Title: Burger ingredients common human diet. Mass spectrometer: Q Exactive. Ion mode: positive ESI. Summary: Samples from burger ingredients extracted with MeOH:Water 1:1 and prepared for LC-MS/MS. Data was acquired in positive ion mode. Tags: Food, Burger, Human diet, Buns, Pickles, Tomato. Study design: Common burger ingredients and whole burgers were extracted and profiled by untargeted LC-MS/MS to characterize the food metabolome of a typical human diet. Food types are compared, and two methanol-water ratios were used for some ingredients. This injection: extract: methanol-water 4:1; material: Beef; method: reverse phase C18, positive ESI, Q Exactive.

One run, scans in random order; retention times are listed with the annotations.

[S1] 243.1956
55.055 17 C4H7+
67.055 35 C5H7+
69.070 19 C5H9+
81.070 89 C6H9+
83.086 29 C6H11+
93.070 8 C7H9+
95.086 100 C7H11+
97.101 30 C7H13+
107.086 17 C8H11+
109.101 67 C8H13+
119.086 16 C9H11+
121.101 13 C9H13+
123.117 48 C9H15+
133.101 24 C10H13+
137.096 16
137.133 9 C10H17+
147.117 10 C11H15+
161.132 8 C12H17+
179.180 43 C13H23+
189.164 75 C14H21+
207.175 73 C14H23O+
225.185 10 C14H25O2+
Identity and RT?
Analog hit: Nephrosteranic acid | CCCCCCCCCCCC1OC(=O)C(C)C1C(=O)O | [M+H]+ | delta -56.0262 | -C3H4O. Formula C14H26O3, [M+H]+. The scaffold is a hypothesis. It comes off at 646 s.

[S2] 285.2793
55.055 16 C4H7+
57.070 16 C4H9+
67.055 32 C5H7+
69.070 33 C5H9+
71.050 10 C4H7O+
71.086 9 C5H11+
81.070 64 C6H9+
83.086 36 C6H11+
85.065 8 C5H9O+
95.086 100 C7H11+
97.101 46 C7H13+
99.081 5 C6H11O+
109.101 46 C8H13+
111.117 19 C8H15+
123.117 23 C9H15+
135.117 4 C10H15+
137.133 11 C10H17+
149.133 4 C11H17+
231.212 7
249.222 6
267.232 7
Which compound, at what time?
Level 3: related to FA 22:1, with -C4H6 (-54.0470 Da). Formula C18H36O2, [M+H]+. Treat the relationship as a lead only. It comes off at 677 s.

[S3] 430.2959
76.040 38 C2H6NO2+
93.070 8 C7H9+
95.086 9 C7H11+
107.086 11 C8H11+
121.101 11 C9H13+
158.082 33 C7H12NO3+
159.117 17 C12H15+
183.117 9 C14H15+
185.133 11 C14H17+
199.148 22 C15H19+
209.133 35 C16H17+
211.149 13 C16H19+
213.164 24 C16H21+
225.165 17 C17H21+
227.143 24 C16H19O+
227.181 13 C17H23+
241.194 8
295.242 8 C22H31+
319.242 43 C24H31+
337.253 90 C24H33O+
412.285 100 C26H38NO3+
430.294 19 C26H40NO4+ (precursor)
Identity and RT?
Ion formula C26H40NO4+; adduct and structure open. Class: Steroids and steroid derivatives. Estimated probability 1.00. It comes off at 511 s.

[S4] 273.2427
55.055 28 C4H7+
57.070 78 C4H9+
69.070 81 C5H9+
71.086 60 C5H11+
81.070 56 C6H9+
83.086 73 C6H11+
85.101 25 C6H13+
95.086 55 C7H11+
97.065 24 C6H9O+
97.101 63 C7H13+
107.086 30 C8H11+
109.101 27 C8H13+
121.101 56 C9H13+
123.117 23 C9H15+
125.096 26 C8H13O+
135.117 58 C10H15+
139.112 28 C9H15O+
149.133 49 C11H17+
153.128 25
163.148 41
219.211 100 C16H27+
237.222 53 C16H29O+
Identity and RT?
Ion C16H33O3+, likely [M+H]+ of C16H32O3; structure open. Class: Fatty Acyls. Estimated probability 0.99. It comes off at 674 s.

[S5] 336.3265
55.055 28 C4H7+
57.070 28 C4H9+
67.055 44 C5H7+
69.070 59 C5H9+
81.070 87 C6H9+
83.086 65 C6H11+
93.070 20 C7H9+
95.086 100 C7H11+
97.101 56 C7H13+
107.086 18 C8H11+
109.101 64 C8H13+
111.117 21 C8H15+
119.086 18 C9H11+
121.101 34 C9H13+
123.117 42 C9H15+
133.101 23 C10H13+
135.117 33 C10H15+
147.117 20 C11H15+
161.133 19 C12H17+
301.289 46 C22H37+
319.300 77 C22H39O+
336.326 38 C22H42NO+ (precursor)
Identity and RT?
Ion formula C22H42NO+; adduct and structure open. Estimated probability 0.99. It comes off at 697 s.

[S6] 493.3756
95.061 13 C5H7N2+
101.059 6
110.072 39 C5H8N3+
156.077 12 C6H10N3O2+
164.082 14 C8H10N3O+
246.261 6
291.342 8
304.902 6
361.318 8 C18H41N4O3+
376.333 62 C23H42N3O+
422.338 53 C24H44N3O3+
430.344 8 C26H44N3O2+
432.358 9 C26H46N3O2+
447.372 11
476.349 57 C27H46N3O4+
493.376 100 C27H49N4O4+ (precursor)
Annotation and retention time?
Ion C27H49N4O4+, likely [M+H]+ of C27H48N4O4; structure open. Estimated probability 0.96. It comes off at 521 s.
Structure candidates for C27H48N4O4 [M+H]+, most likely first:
- 7% CCCCCCCCCCCCCCCCCC(=O)n1cnc(CC(NC(=O)CCN)C(=O)O)c1
- 3% CCCCCCCCCCCCCCCCCC(=O)NCCC(=O)NC(Cc1cnc[nH]1)C(=O)O
- 90% something else

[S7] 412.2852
76.040 48 C2H6NO2+
93.070 11 C7H9+
95.086 11 C7H11+
107.086 10 C8H11+
109.102 10 C8H13+
119.086 10 C9H11+
131.086 11 C10H11+
133.101 10 C10H13+
157.101 10 C12H13+
158.081 25 C7H12NO3+
159.117 13 C12H15+
199.148 19 C15H19+
209.132 42 C16H17+
211.149 9 C16H19+
213.163 21 C16H21+
227.144 22 C16H19O+
227.179 18 C17H23+
237.164 9 C18H21+
241.195 9 C18H25+
319.242 48 C24H31+
337.253 83 C24H33O+
412.285 100 C26H38NO3+ (precursor)
Annotation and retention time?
Ion formula C26H38NO3+; adduct and structure open. Class: Steroids and steroid derivatives. May be an in-source fragment. Estimated probability 0.99. It comes off at 511 s.

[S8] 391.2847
81.070 4 C6H9+
95.086 5 C7H11+
105.070 6 C8H9+
107.086 7 C8H11+
119.086 5 C9H11+
121.102 5 C9H13+
133.101 7 C10H13+
145.102 8 C11H13+
147.117 8 C11H15+
149.024 23 C8H5O3+
159.117 11 C12H15+
161.132 8 C12H17+
173.132 4 C13H17+
199.149 5 C15H19+
201.164 4 C15H21+
213.164 17 C16H21+
227.180 6 C17H23+
241.196 5 C18H25+
245.154 6 C16H21O2+
337.253 9 C24H33O+
355.264 100 C24H35O2+
373.274 10 C24H37O3+
Identity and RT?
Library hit: cholic acid; C24H40O5; [M+H-H2O]+; CC(CCC(=O)O)C1CCC2C3C(O)CC4CC(O)CCC4(C)C3CC(O)C12C. Class: Steroids and steroid derivatives. It comes off at 563 s.

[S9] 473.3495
59.061 12 C2H7N2+
94.065 6 C6H8N+
95.060 3 C5H7N2+
108.081 40 C7H10N+
110.071 73 C5H8N3+
136.076 9 C8H10NO+
156.077 60 C6H10N3O2+
164.082 9 C8H10N3O+
210.088 12 C9H12N3O3+
264.268 18 C18H34N+
276.269 68 C19H34N+
318.279 44 C21H36NO+
336.290 50 C21H38NO2+
356.310 4
411.349 4 C26H43N4+
427.344 17 C26H43N4O+
455.342 5
473.350 100 C27H45N4O3+ (precursor)
Annotation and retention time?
Ion formula C27H45N4O3+; adduct and structure open. Estimated probability 0.93. It comes off at 633 s.

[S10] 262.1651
60.081 12 C3H10N+
85.029 100 C4H5O2+
103.039 4 C4H7O3+
145.050 18 C6H9O4+
185.081 4 C9H13O4+
262.165 94 C12H24NO5+ (precursor)
Annotation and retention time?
Level 3: CAR 5:0;O | C12H23NO5 | [M+H]+. It comes off at 53 s.

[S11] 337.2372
67.055 46 C5H7+
69.070 11 C5H9+
79.055 15 C6H7+
81.070 37 C6H9+
83.086 18 C6H11+
91.055 15 C7H7+
93.070 26 C7H9+
95.049 24 C6H7O+
95.086 20 C7H11+
105.070 19 C8H9+
107.086 18 C8H11+
121.101 23 C9H13+
131.086 14 C10H11+
133.101 13 C10H13+
147.117 16 C11H15+
149.097 14 C10H13O+
165.128 14 C11H17O+
185.133 14 C14H17+
283.206 18 C20H27O+
301.217 31 C20H29O2+
319.227 30 C20H31O3+
337.237 100 C20H33O4+ (precursor)
What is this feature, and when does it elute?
Ion formula C20H33O4+; adduct and structure open. Estimated probability 1.00. It comes off at 493 s.

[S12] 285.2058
67.055 15 C5H7+
69.070 22 C5H9+
81.070 24 C6H9+
83.086 19 C6H11+
93.070 30 C7H9+
95.086 25 C7H11+
97.101 22 C7H13+
107.086 18 C8H11+
109.101 15 C8H13+
119.086 17 C9H11+
121.101 43 C9H13+
123.117 11 C9H15+
133.101 26 C10H13+
135.117 22 C10H15+
147.117 36 C11H15+
203.180 40 C15H23+
213.163 18
221.190 26 C15H25O+
231.175 12 C16H23O+
249.185 88 C16H25O2+
267.196 23 C16H27O3+
285.206 100 C16H29O4+ (precursor)
Which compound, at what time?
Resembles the [M+H]+ spectrum of Acaranoic acid (CCCCCCCCCCC1CC(C(=O)O)C(C)C(=O)O1, m/z 299.2217); the precursor differs by -CH2. So [M+H]+ of C16H28O4. Suggests one CH2 fewer (demethylated form or lower homolog). The formula is firmer than the structure. It comes off at 629 s.

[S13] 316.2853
55.055 12 C4H7+
57.070 8 C4H9+
60.045 14 C2H6NO+
61.997 4
67.055 25 C5H7+
69.070 19 C5H9+
71.086 6 C5H11+
81.070 47 C6H9+
83.086 29 C6H11+
95.086 52 C7H11+
97.101 22 C7H13+
109.101 32 C8H13+
111.117 7 C8H15+
123.117 15 C9H15+
137.133 4 C10H17+
252.268 8
270.280 36 C17H36NO+
272.329 4
280.264 26 C18H34NO+
298.274 100 C18H36NO2+
316.287 5 C18H38NO3+ (precursor)
What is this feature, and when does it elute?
Ion C18H38NO3+, likely [M+H]+ of C18H37NO3; structure open. Estimated probability 0.95. It comes off at 671 s.

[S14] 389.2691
93.070 9 C7H9+
95.086 12 C7H11+
107.086 8 C8H11+
133.101 9 C10H13+
143.086 8 C11H11+
145.102 9 C11H13+
157.102 8 C12H13+
193.123 8 C12H17O2+
197.133 9 C15H17+
209.133 11 C16H17+
225.164 10 C17H21+
227.144 13 C16H19O+
235.148 15
245.154 18 C16H21O2+
253.159 19
271.170 23 C18H23O2+
285.184 8 C19H25O2+
317.226 27 C24H29+
335.237 74 C24H31O+
353.248 100 C24H33O2+
371.259 45 C24H35O3+
389.268 14 C24H37O4+ (precursor)
What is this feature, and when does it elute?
Ion formula C24H37O4+; adduct and structure open. Class: Steroids and steroid derivatives. Estimated probability 1.00. It comes off at 522 s.

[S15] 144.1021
58.066 3 C3H8N+
72.081 4 C4H10N+
84.045 30 C4H6NO+
84.081 1 C5H10N+
84.960 5
98.060 2 C5H8NO+
98.097 6 C6H12N+
100.112 3 C6H14N+
101.115 2
116.071 2 C5H10NO2+
144.102 100 C7H14NO2+ (precursor)
Annotation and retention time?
Ion formula C7H14NO2+; adduct and structure open. Estimated probability 0.99. It comes off at 44 s.

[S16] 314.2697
57.070 8 C4H9+
67.055 6 C5H7+
69.070 6 C5H9+
71.086 14 C5H11+
81.070 19 C6H9+
83.086 4 C6H11+
85.101 5 C6H13+
95.086 16 C7H11+
97.101 4 C7H13+
109.065 34 C7H9O+
119.086 9 C9H11+
137.133 6 C10H17+
155.143 19 C10H19O+
221.190 24 C15H25O+
261.222 5 C18H29O+
273.185 6
279.232 100 C18H31O2+
297.243 5 C18H33O3+
Annotation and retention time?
Best ion formula, uncertain: C18H36NO3+. Estimated probability 0.86. It comes off at 679 s.

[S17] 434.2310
62.061 56 C2H8NO+
67.054 13 C5H7+
74.097 11 C4H12N+
77.950 8
79.054 9 C6H7+
81.070 21 C6H9+
93.070 12 C7H9+
95.086 20 C7H11+
109.101 18 C8H13+
119.086 13 C9H11+
121.101 17 C9H13+
133.101 15 C10H13+
135.117 10 C10H15+
147.117 8 C11H15+
159.117 7 C12H15+
166.880 7
201.164 19 C15H21+
219.175 26 C15H23O+
262.218 14 C17H28NO+
293.212 100 C18H29O3+
416.224 13
434.232 12 C20H37NO7P+ (precursor)
Identity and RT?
Fragments are those of a lysophosphatidylethanolamine. Mass fits LPE 15:3, C20H36NO7P, as [M+H]+. It comes off at 462 s.

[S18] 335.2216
55.055 10 C4H7+
67.055 13 C5H7+
79.054 9 C6H7+
81.070 20 C6H9+
91.054 13 C7H7+
93.070 16 C7H9+
95.086 16 C7H11+
105.070 17 C8H9+
117.070 18 C9H9+
119.086 16 C9H11+
131.086 12 C10H11+
133.101 18 C10H13+
145.102 15 C11H13+
147.117 10 C11H15+
175.148 16 C13H19+
187.112 14 C13H15O+
187.148 10 C14H19+
189.164 15 C14H21+
205.123 17 C13H17O2+
299.202 23 C20H27O2+
317.211 35 C20H29O3+
335.220 100 C20H31O4+ (precursor)
Which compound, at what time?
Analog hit: FA 20:4;O | [M+H-H2O]+ | delta +31.9898 | +O2. That gives C20H31O4+. The link is tentative. It comes off at 531 s.

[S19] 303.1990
55.055 8 C4H7+
67.055 22 C5H7+
69.070 12 C5H9+
79.055 8 C6H7+
81.070 40 C6H9+
83.086 10 C6H11+
91.054 5 C7H7+
93.070 9 C7H9+
95.086 41 C7H11+
97.101 6 C7H13+
105.070 4 C8H9+
107.085 9 C8H11+
109.101 21 C8H13+
119.086 6 C9H11+
121.101 25 C9H13+
123.117 6 C9H15+
133.101 8 C10H13+
135.117 11 C10H15+
203.179 6 C15H23+
285.188 100 C16H29O2S+
Which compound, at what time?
Best ion formula, uncertain: C16H31O3S+. Estimated probability 0.56. It comes off at 572 s.

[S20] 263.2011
67.055 30 C5H7+
79.055 51 C6H7+
81.070 52 C6H9+
91.054 32 C7H7+
93.070 77 C7H9+
95.085 29 C7H11+
105.070 52 C8H9+
107.086 39 C8H11+
119.086 62 C9H11+
121.101 33 C9H13+
131.086 29 C10H11+
133.101 69 C10H13+
135.117 35 C10H15+
147.117 43 C11H15+
149.133 27 C11H17+
161.096 30 C11H13O+
161.133 34 C12H17+
175.112 39 C12H15O+
193.122 25 C12H17O2+
203.179 27 C15H23+
245.192 27
263.201 100 C17H27O2+ (precursor)
Which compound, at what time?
Ion formula C17H27O2+; adduct and structure open. Estimated probability 1.00. It comes off at 637 s.

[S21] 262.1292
60.081 18 C3H10N+
85.029 100 C4H5O2+
103.039 8 C4H7O3+
118.086 6 C5H12NO2+
137.046 5
145.050 5 C6H9O4+
192.959 4
203.055 7 C8H11O6+
220.998 5
262.130 79 C11H20NO6+ (precursor)
Which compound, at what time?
Fragments are those of a acylcarnitine. Mass fits CAR 4:1;O2, C11H19NO6, as [M+H]+. It comes off at 43 s.

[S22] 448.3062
76.040 36 C2H6NO2+
85.065 7 C5H9O+
95.086 7 C7H11+
107.086 8 C8H11+
133.102 8 C10H13+
145.102 7 C11H13+
157.102 8 C12H13+
158.081 25 C7H12NO3+ (piece *C(C)CCC(=O)NCC(=O)O)
159.116 12
185.134 8 C14H17+
199.149 14 C15H19+
209.133 36 C16H17+
211.149 10 C16H19+
213.164 21 C16H21+
223.150 8
225.165 9
227.144 26 C16H19O+
227.179 17
319.242 39 C24H31+
337.253 80 C24H33O+
412.285 100 C26H38NO3+
430.297 12 C26H40NO4+
Which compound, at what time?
Neutral formula C26H43NO6 ([M+H-H2O]+); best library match glycocholic acid, SMILES CC(CCC(=O)NCC(=O)O)C1CCC2C3C(O)CC4CC(O)CCC4(C)C3CC(O)C12C. Class: Steroids and steroid derivatives. It comes off at 512 s.

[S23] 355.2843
67.055 21 C5H7+
69.070 19 C5H9+
79.055 13 C6H7+
81.070 39 C6H9+
83.086 21 C6H11+
93.070 18 C7H9+
95.086 40 C7H11+
97.101 25 C7H13+
107.086 23 C8H11+
109.101 17 C8H13+
121.101 52 C9H13+
123.117 11 C9H15+
133.101 9 C10H13+
135.117 37 C10H15+
137.097 9 C9H13O+
149.133 12 C11H17+
161.133 8 C12H17+
273.257 14
291.269 12
308.901 10
319.264 100 C21H35O2+
355.284 88 C21H39O4+ (precursor)
What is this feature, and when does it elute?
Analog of FA 18:2;O; mass difference +58.0419, +C3H6O. That gives C21H38O4 ([M+H]+). The formula is firmer than the structure. It comes off at 696 s.

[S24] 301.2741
55.055 16 C4H7+
57.071 13 C4H9+
67.055 30 C5H7+
69.070 32 C5H9+
71.050 8 C4H7O+
81.070 71 C6H9+
83.086 43 C6H11+
93.070 12 C7H9+
95.086 100 C7H11+
97.101 27 C7H13+
107.086 13 C8H11+
109.101 61 C8H13+
121.101 21 C9H13+
123.117 23 C9H15+
135.117 29 C10H15+
137.133 10 C10H17+
149.132 15 C11H17+
151.148 10 C11H19+
163.148 10 C12H19+
165.164 9 C12H21+
247.243 23 C18H31+
283.264 36 C18H35O2+
Which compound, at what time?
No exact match. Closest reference: FA 18:2;O ([M+H]+ 297.2424), shifted by +4.0313 (+H4). Likely C18H36O3, observed as [M+H]+. Likely change: four more hydrogens. The formula is firmer than the structure. It comes off at 655 s.

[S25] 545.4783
57.070 20 C4H9+
69.070 18 C5H9+
71.086 27 C5H11+
81.070 17 C6H9+
83.086 22 C6H11+
85.101 18 C6H13+
95.086 17 C7H11+
97.101 15 C7H13+
104.107 25
109.101 15 C8H13+
121.101 15 C9H13+
123.117 12 C9H15+
135.117 25 C10H15+
139.112 18 C9H15O+
149.133 28 C11H17+
153.128 12 C10H17O+
163.149 15 C12H19+
167.143 11 C11H19O+
181.159 11 C12H21O+
219.211 69 C16H27+
237.222 100 C16H29O+
255.232 92 C16H31O2+
What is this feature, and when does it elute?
Ion formula C32H65O6+; adduct and structure open. Estimated probability 0.99. It comes off at 664 s.
